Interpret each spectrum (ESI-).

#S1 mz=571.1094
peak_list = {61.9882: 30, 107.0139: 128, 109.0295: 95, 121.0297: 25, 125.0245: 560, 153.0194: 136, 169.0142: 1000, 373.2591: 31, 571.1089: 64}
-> Ion C27H23O14-, likely [M-H]- of C27H24O14; structure open. Energy setting: 27.5.
Peak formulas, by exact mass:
- 571.1089 C27H23O14- (precursor)
- 169.0142 C7H5O5-
- 153.0194 C7H5O4-
- 125.0245 C6H5O3-
- 109.0295 C6H5O2-

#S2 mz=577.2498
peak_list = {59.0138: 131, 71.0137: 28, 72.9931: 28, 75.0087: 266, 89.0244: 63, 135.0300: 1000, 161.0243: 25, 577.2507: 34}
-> Formula only (level 4): ion C26H41O14-; adduct uncertain. Energy setting: 27.5.
Peak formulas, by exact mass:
- 577.2507 C26H41O14- (precursor)
- 135.0300 C4H7O5-
- 89.0244 C3H5O3-
- 75.0087 C2H3O3-
- 59.0138 C2H3O2-

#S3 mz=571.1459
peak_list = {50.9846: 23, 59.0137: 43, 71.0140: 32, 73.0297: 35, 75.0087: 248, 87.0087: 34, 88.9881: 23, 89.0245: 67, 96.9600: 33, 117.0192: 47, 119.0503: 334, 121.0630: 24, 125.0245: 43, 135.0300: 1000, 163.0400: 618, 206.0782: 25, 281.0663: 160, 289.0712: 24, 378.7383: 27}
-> Best formula C28H28O13 as [M-H]-; not identified further. Energy setting: 27.5.
Peak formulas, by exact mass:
- 281.0663 C13H13O7-
- 163.0400 C9H7O3-
- 135.0300 C4H7O5-
- 125.0245 C6H5O3-
- 119.0503 C8H7O-
- 117.0192 C4H5O4-
- 89.0245 C3H5O3-
- 75.0087 C2H3O3-
- 59.0137 C2H3O2-

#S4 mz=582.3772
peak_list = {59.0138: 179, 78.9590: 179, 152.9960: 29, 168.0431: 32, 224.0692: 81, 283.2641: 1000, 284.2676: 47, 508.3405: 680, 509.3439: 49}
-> Lipid LPC 18:0 (C26H54NO7P, [M+CH3COO]-), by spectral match. The spectrum gives chain length, not branching or attachment site. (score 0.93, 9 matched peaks). Energy setting: 27.5.
Peak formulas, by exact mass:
- 508.3405 C25H51NO7P- loss of C3H6O2
- 283.2641 C18H35O2-
- 224.0692 C7H15NO5P-
- 168.0431 C4H11NO4P-
- 152.9960 C3H6O5P-
- 78.9590 O3P-

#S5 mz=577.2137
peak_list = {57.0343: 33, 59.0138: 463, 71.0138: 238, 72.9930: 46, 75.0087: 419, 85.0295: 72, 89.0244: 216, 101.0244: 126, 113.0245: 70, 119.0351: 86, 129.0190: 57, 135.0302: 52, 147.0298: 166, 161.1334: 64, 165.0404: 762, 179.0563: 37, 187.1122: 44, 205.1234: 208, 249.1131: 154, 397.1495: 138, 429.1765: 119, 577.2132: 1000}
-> The ion is C25H37O15-. Energy setting: 27.5.
Peak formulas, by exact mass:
- 577.2132 C25H37O15- (precursor)
- 429.1765 C20H29O10-
- 249.1131 C14H17O4-
- 205.1234 C13H17O2-
- 187.1122 C13H15O-
- 179.0563 C6H11O6-
- 165.0404 C5H9O6-
- 161.1334 C12H17-
- 147.0298 C5H7O5-
- 135.0302 C4H7O5-
- 129.0190 C5H5O4-
- 119.0351 C4H7O4-
- 113.0245 C5H5O3-
- 101.0244 C4H5O3-
- 89.0244 C3H5O3-
- 85.0295 C4H5O2-
- 75.0087 C2H3O3-
- 72.9930 C2HO3-
- 71.0138 C3H3O2-
- 59.0138 C2H3O2-
- 57.0343 C3H5O-

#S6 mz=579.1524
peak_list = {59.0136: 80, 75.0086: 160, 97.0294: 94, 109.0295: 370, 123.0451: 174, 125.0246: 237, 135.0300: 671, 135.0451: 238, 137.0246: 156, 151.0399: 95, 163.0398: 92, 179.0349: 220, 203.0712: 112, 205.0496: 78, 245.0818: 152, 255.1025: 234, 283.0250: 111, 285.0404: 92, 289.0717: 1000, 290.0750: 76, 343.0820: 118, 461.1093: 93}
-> The ion is C30H27O12-. Energy setting: 27.5.
Peak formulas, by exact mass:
- 461.1093 C22H21O11-
- 343.0820 C18H15O7-
- 289.0717 C15H13O6-
- 285.0404 C15H9O6-
- 255.1025 C16H15O3-
- 245.0818 C14H13O4-
- 203.0712 C12H11O3-
- 179.0349 C9H7O4-
- 163.0398 C9H7O3-
- 151.0399 C8H7O3-
- 137.0246 C7H5O3-
- 135.0451 C8H7O2-
- 135.0300 C4H7O5-
- 125.0246 C6H5O3-
- 123.0451 C7H7O2-
- 109.0295 C6H5O2-
- 97.0294 C5H5O2-
- 75.0086 C2H3O3-
- 59.0136 C2H3O2-

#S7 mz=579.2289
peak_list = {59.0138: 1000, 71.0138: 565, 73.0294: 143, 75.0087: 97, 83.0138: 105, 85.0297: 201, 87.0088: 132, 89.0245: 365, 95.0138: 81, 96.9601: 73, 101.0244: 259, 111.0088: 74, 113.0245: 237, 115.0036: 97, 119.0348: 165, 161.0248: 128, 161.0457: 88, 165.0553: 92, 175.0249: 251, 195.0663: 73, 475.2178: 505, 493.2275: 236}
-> Ion C25H39O15-, likely [M-H]- of C25H40O15; structure open. Energy setting: 27.5.
Peak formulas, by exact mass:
- 475.2178 C22H35O11-
- 195.0663 C10H11O4-
- 175.0249 C6H7O6-
- 165.0553 C9H9O3-
- 161.0457 C6H9O5-
- 161.0248 C9H5O3-
- 119.0348 C4H7O4-
- 115.0036 C4H3O4-
- 113.0245 C5H5O3-
- 111.0088 C5H3O3-
- 101.0244 C4H5O3-
- 95.0138 C5H3O2-
- 89.0245 C3H5O3-
- 87.0088 C3H3O3-
- 85.0297 C4H5O2-
- 83.0138 C4H3O2-
- 75.0087 C2H3O3-
- 73.0294 C3H5O2-
- 71.0138 C3H3O2-
- 59.0138 C2H3O2-

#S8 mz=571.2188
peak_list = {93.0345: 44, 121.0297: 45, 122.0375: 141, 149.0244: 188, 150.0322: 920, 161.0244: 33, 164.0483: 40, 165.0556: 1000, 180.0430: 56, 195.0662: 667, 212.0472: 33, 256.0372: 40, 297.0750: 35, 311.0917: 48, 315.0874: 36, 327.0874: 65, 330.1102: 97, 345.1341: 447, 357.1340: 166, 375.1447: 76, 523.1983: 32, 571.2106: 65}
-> Ion C30H35O11-, likely [M-H]- of C30H36O11; structure open. Energy setting: 27.5.
Peak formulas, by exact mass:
- 375.1447 C20H23O7-
- 357.1340 C20H21O6-
- 345.1341 C19H21O6-
- 327.0874 C18H15O6-
- 195.0662 C10H11O4-
- 165.0556 C9H9O3-
- 150.0322 C8H6O3-•
- 149.0244 C8H5O3-
- 122.0375 C7H6O2-•
- 121.0297 C7H5O2-
- 93.0345 C6H5O-

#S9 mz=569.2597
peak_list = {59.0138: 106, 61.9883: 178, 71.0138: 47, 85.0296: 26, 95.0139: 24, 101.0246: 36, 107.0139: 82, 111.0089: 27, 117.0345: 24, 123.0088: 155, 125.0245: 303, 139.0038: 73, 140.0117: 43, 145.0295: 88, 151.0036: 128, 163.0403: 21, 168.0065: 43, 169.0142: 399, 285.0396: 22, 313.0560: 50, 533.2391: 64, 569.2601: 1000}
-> The ion is C28H41O12-. Energy setting: 27.5.
Peak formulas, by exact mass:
- 569.2601 C28H41O12- (precursor)
- 533.2391 C28H37O10- loss of 2 H2O
- 313.0560 C13H13O9-
- 169.0142 C7H5O5-
- 168.0065 C7H4O5-•
- 163.0403 C9H7O3-
- 145.0295 C9H5O2-
- 140.0117 C6H4O4-•
- 125.0245 C6H5O3-
- 117.0345 C8H5O-
- 111.0089 C5H3O3-
- 101.0246 C4H5O3-
- 95.0139 C5H3O2-
- 85.0296 C4H5O2-
- 71.0138 C3H3O2-
- 59.0138 C2H3O2-

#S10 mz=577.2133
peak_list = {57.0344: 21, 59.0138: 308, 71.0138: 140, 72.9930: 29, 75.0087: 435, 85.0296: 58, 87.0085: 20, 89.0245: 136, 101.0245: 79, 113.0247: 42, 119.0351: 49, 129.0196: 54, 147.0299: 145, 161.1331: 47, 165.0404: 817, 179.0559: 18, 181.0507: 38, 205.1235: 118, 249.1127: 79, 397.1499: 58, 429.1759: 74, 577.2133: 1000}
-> The ion is C25H37O15-. Energy setting: 27.5.
Peak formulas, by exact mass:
- 577.2133 C25H37O15- (precursor)
- 429.1759 C20H29O10-
- 397.1499 C19H25O9-
- 249.1127 C14H17O4-
- 205.1235 C13H17O2-
- 181.0507 C9H9O4-
- 165.0404 C5H9O6-
- 161.1331 C12H17-
- 147.0299 C5H7O5-
- 129.0196 C5H5O4-
- 119.0351 C4H7O4-
- 113.0247 C5H5O3-
- 101.0245 C4H5O3-
- 89.0245 C3H5O3-
- 85.0296 C4H5O2-
- 75.0087 C2H3O3-
- 71.0138 C3H3O2-
- 59.0138 C2H3O2-

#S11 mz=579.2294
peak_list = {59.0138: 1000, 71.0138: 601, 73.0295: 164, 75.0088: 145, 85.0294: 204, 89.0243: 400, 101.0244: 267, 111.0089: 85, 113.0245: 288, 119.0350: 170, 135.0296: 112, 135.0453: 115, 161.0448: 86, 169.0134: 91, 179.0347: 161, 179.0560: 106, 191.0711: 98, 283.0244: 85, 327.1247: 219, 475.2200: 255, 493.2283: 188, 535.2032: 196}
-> Ion C25H39O15-, likely [M-H]- of C25H40O15; structure open. Energy setting: 27.5.
Peak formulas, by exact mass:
- 535.2032 C23H35O14- loss of C2H4O
- 493.2283 C22H37O12- loss of C3H2O3
- 475.2200 C22H35O11-
- 191.0711 C11H11O3-
- 179.0560 C6H11O6-
- 179.0347 C9H7O4-
- 135.0453 C8H7O2-
- 135.0296 C4H7O5-
- 119.0350 C4H7O4-
- 113.0245 C5H5O3-
- 111.0089 C5H3O3-
- 101.0244 C4H5O3-
- 89.0243 C3H5O3-
- 85.0294 C4H5O2-
- 75.0088 C2H3O3-
- 73.0295 C3H5O2-
- 71.0138 C3H3O2-
- 59.0138 C2H3O2-

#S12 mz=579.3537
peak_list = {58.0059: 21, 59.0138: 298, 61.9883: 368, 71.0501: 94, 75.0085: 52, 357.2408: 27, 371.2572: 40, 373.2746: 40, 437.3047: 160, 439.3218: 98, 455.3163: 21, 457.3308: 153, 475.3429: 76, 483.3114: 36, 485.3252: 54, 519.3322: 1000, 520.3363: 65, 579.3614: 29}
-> The ion is C32H51O9-. Energy setting: 27.5.
Peak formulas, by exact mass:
- 579.3614 C32H51O9- (precursor)
- 519.3322 C30H47O7- loss of C2H4O2
- 475.3429 C29H47O5-
- 439.3218 C29H43O3-
- 373.2746 C24H37O3-
- 75.0085 C2H3O3-
- 71.0501 C4H7O-
- 59.0138 C2H3O2-

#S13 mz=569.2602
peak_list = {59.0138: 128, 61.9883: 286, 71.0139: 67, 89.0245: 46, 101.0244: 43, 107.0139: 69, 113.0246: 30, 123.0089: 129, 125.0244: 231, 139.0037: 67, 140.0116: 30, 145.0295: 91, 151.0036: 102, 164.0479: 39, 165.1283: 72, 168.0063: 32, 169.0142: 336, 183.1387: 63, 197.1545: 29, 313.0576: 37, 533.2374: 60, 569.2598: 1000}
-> The ion is C28H41O12-. Energy setting: 27.5.
Peak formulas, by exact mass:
- 569.2598 C28H41O12- (precursor)
- 313.0576 C13H13O9-
- 197.1545 C12H21O2-
- 183.1387 C11H19O2-
- 169.0142 C7H5O5-
- 165.1283 C11H17O-
- 164.0479 C9H8O3-•
- 145.0295 C9H5O2-
- 125.0244 C6H5O3-
- 113.0246 C5H5O3-
- 101.0244 C4H5O3-
- 89.0245 C3H5O3-
- 71.0139 C3H3O2-
- 59.0138 C2H3O2-

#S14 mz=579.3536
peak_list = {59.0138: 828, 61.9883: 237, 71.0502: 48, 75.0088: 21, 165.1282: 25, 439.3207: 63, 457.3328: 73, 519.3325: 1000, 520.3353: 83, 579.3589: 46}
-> The ion is C32H51O9-. Energy setting: 27.5.
Peak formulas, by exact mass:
- 579.3589 C32H51O9- (precursor)
- 519.3325 C30H47O7- loss of C2H4O2
- 457.3328 C29H45O4-
- 71.0502 C4H7O-
- 59.0138 C2H3O2-

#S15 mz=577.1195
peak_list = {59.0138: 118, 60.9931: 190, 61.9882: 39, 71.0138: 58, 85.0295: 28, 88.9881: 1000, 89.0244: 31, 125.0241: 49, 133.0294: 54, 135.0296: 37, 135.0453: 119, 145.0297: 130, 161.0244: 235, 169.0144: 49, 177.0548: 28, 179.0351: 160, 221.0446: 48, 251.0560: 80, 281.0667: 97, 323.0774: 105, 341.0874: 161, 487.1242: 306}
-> Tentative composition C26H25O15-. Energy setting: 27.5.
Peak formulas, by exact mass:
- 487.1242 C24H23O11- loss of C2H2O4
- 341.0874 C15H17O9-
- 323.0774 C15H15O8-
- 281.0667 C13H13O7-
- 251.0560 C12H11O6-
- 179.0351 C9H7O4-
- 169.0144 C7H5O5-
- 161.0244 C9H5O3-
- 145.0297 C9H5O2-
- 135.0453 C8H7O2-
- 133.0294 C8H5O2-
- 125.0241 C6H5O3-
- 88.9881 C2HO4-
- 71.0138 C3H3O2-
- 60.9931 CHO3-
- 59.0138 C2H3O2-

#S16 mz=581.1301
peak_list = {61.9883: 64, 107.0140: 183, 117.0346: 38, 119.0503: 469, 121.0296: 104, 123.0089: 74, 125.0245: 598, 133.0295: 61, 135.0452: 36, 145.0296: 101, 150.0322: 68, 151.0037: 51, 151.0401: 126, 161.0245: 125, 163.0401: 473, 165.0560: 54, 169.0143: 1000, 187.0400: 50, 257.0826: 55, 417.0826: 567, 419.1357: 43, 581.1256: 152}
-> The ion is C29H25O13-. Energy setting: 27.5.
Peak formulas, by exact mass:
- 581.1256 C29H25O13- (precursor)
- 417.0826 C20H17O10-
- 257.0826 C15H13O4-
- 187.0400 C11H7O3-
- 169.0143 C7H5O5-
- 165.0560 C9H9O3-
- 163.0401 C9H7O3-
- 161.0245 C9H5O3-
- 151.0401 C8H7O3-
- 145.0296 C9H5O2-
- 133.0295 C8H5O2-
- 125.0245 C6H5O3-
- 121.0296 C7H5O2-
- 119.0503 C8H7O-

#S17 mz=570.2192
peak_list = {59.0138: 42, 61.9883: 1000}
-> Level 4: C26H36NO13-. Energy setting: 27.5.
Peak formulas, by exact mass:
- 59.0138 C2H3O2-

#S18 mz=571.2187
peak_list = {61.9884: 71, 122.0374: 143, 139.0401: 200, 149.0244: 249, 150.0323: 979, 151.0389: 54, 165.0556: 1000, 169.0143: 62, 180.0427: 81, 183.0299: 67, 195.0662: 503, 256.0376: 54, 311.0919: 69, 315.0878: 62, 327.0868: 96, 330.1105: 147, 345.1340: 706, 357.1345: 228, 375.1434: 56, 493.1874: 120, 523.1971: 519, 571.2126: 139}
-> Ion C30H35O11-, likely [M-H]- of C30H36O11; structure open. Energy setting: 27.5.
Peak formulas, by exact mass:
- 523.1971 C29H31O9- loss of CH4O2
- 493.1874 C28H29O8- loss of C2H6O3
- 357.1345 C20H21O6-
- 345.1340 C19H21O6-
- 330.1105 C18H18O6-•
- 315.0878 C17H15O6-
- 311.0919 C18H15O5-
- 195.0662 C10H11O4-
- 183.0299 C8H7O5-
- 169.0143 C7H5O5-
- 165.0556 C9H9O3-
- 150.0323 C8H6O3-•
- 149.0244 C8H5O3-
- 139.0401 C7H7O3-
- 122.0374 C7H6O2-•

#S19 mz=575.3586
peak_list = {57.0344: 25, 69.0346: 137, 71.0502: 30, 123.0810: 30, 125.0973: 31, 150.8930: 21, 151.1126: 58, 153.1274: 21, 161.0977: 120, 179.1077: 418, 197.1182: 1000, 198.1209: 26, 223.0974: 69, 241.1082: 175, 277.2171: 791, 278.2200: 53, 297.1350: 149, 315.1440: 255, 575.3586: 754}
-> Ion C33H51O8-, likely [M-H]- of C33H52O8; structure open. Energy setting: 27.5.
Peak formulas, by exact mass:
- 575.3586 C33H51O8- (precursor)
- 297.1350 C15H21O6-
- 277.2171 C18H29O2-
- 241.1082 C12H17O5-
- 223.0974 C12H15O4-
- 197.1182 C11H17O3-
- 179.1077 C11H15O2-
- 161.0977 C11H13O-
- 151.1126 C10H15O-
- 69.0346 C4H5O-

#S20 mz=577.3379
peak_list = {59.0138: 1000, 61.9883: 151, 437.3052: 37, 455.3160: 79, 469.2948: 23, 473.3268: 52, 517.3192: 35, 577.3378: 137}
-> The ion is C32H49O9-. Energy setting: 27.5.
Peak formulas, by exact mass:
- 577.3378 C32H49O9- (precursor)
- 473.3268 C29H45O5-
- 455.3160 C29H43O4-
- 59.0138 C2H3O2-

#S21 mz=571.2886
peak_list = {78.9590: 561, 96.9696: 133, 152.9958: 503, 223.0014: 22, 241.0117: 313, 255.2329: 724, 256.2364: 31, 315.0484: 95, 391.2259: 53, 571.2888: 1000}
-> Level 3: LPI 16:0 | C25H49O12P | [M-H]-. Energy setting: 27.5.
Peak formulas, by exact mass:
- 571.2888 C25H48O12P- (precursor)
- 391.2259 C19H36O6P-
- 315.0484 C9H16O10P-
- 255.2329 C16H31O2-
- 241.0117 C6H10O8P-
- 152.9958 C3H6O5P-
- 96.9696 H2O4P-
- 78.9590 O3P-

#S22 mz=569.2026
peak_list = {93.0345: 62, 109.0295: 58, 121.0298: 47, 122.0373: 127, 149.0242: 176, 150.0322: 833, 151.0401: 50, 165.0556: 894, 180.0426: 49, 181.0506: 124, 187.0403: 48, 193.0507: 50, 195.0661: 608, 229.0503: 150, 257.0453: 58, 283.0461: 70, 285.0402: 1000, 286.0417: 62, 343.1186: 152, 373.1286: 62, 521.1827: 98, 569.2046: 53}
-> Ion C30H33O11-, likely [M-H]- of C30H34O11; structure open. Energy setting: 27.5.
Peak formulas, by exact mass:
- 569.2046 C30H33O11- (precursor)
- 521.1827 C29H29O9- loss of CH4O2
- 343.1186 C19H19O6-
- 285.0402 C15H9O6-
- 283.0461 C12H11O8-
- 257.0453 C14H9O5-
- 229.0503 C13H9O4-
- 195.0661 C10H11O4-
- 193.0507 C10H9O4-
- 187.0403 C11H7O3-
- 181.0506 C9H9O4-
- 165.0556 C9H9O3-
- 151.0401 C8H7O3-
- 150.0322 C8H6O3-•
- 149.0242 C8H5O3-
- 122.0373 C7H6O2-•
- 121.0298 C7H5O2-
- 109.0295 C6H5O2-
- 93.0345 C6H5O-
Ranked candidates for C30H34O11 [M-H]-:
- COc1cc(CC2C(=O)OCC2C(O)c2ccc(OC(CO)C(O)c3ccc(O)c(OC)c3)c(OC)c2)ccc1O, p=0.37
- COc1cc(CC2(O)C(=O)OCC2Cc2ccc(OC(CO)C(O)c3ccc(O)c(OC)c3)c(OC)c2)ccc1O, p=0.07
- not listed, p=0.56

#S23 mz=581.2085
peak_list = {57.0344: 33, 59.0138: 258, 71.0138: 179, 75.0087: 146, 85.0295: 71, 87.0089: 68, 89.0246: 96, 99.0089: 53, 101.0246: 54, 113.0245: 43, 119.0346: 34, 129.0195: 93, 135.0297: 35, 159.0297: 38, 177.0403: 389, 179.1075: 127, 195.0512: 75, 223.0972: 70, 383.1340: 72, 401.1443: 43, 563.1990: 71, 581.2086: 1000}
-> The ion is C24H37O16-. Energy setting: 27.5.
Peak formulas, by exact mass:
- 581.2086 C24H37O16- (precursor)
- 563.1990 C24H35O15- loss of H2O
- 223.0972 C12H15O4-
- 195.0512 C6H11O7-
- 179.1075 C11H15O2-
- 177.0403 C6H9O6-
- 159.0297 C6H7O5-
- 135.0297 C4H7O5-
- 129.0195 C5H5O4-
- 119.0346 C4H7O4-
- 113.0245 C5H5O3-
- 101.0246 C4H5O3-
- 99.0089 C4H3O3-
- 89.0246 C3H5O3-
- 87.0089 C3H3O3-
- 85.0295 C4H5O2-
- 75.0087 C2H3O3-
- 71.0138 C3H3O2-
- 59.0138 C2H3O2-
- 57.0344 C3H5O-

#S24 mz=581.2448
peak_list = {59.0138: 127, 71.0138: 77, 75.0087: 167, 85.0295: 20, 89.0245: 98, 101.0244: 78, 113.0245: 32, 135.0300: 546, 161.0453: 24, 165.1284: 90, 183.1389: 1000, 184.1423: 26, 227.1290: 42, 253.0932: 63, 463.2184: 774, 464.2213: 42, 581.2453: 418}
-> Level 4: C25H41O15-. Energy setting: 27.5.
Peak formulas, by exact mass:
- 581.2453 C25H41O15- (precursor)
- 463.2184 C21H35O11-
- 253.0932 C9H17O8-
- 227.1290 C12H19O4-
- 183.1389 C11H19O2-
- 165.1284 C11H17O-
- 135.0300 C4H7O5-
- 101.0244 C4H5O3-
- 89.0245 C3H5O3-
- 75.0087 C2H3O3-
- 71.0138 C3H3O2-
- 59.0138 C2H3O2-

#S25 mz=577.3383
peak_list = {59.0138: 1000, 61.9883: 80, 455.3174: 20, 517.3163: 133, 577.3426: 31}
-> The ion is C32H49O9-. Energy setting: 27.5.
Peak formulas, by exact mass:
- 577.3426 C32H49O9- (precursor)
- 517.3163 C30H45O7- loss of C2H4O2
- 59.0138 C2H3O2-

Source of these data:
Organism listed for the study: Rosa multiflora
MS platform: Q Exactive
Data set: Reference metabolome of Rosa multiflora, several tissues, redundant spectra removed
